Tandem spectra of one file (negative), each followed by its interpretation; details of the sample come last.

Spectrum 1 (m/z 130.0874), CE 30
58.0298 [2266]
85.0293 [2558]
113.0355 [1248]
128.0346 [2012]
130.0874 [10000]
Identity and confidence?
Fragments: 85.0293 C4H5O2-, 58.0298 C2H4NO-. Ion formula C6H12NO2-; adduct and structure open. (p = 0.98). RT = 412 s

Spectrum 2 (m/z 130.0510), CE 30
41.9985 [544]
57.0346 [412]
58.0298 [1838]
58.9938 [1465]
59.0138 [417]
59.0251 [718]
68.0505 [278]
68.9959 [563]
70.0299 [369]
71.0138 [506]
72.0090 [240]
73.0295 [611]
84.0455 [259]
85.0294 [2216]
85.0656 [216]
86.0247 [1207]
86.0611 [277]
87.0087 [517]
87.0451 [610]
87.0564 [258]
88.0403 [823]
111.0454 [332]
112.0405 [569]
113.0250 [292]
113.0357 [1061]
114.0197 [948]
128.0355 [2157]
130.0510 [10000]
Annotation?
Peaks explained: 114.0197 C4H4NO3-, 86.0247 C3H4NO2-, 85.0294 C4H5O2-, 58.0298 C2H4NO-. Ion formula C5H8NO3-; adduct and structure open. (p = 1.00). RT = 413 s

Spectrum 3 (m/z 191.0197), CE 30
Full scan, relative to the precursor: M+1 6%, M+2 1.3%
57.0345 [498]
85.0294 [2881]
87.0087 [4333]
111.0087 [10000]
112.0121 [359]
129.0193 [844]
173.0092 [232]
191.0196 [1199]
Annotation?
Peaks explained: 129.0193 C5H5O4-, 111.0087 C5H3O3-, 87.0087 C3H3O3-, 85.0294 C4H5O2-. Level 2: Citric acid | C6H8O7 | [M-H]- | O=C(O)CC(O)(CC(=O)O)C(=O)O. RT = 412 s

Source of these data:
Mass spectrometer: Thermo Orbitrap Exploris 120
Preparation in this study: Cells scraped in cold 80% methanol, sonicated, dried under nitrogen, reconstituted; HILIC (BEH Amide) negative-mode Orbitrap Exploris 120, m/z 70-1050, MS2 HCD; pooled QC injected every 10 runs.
Run type: pooled QC
This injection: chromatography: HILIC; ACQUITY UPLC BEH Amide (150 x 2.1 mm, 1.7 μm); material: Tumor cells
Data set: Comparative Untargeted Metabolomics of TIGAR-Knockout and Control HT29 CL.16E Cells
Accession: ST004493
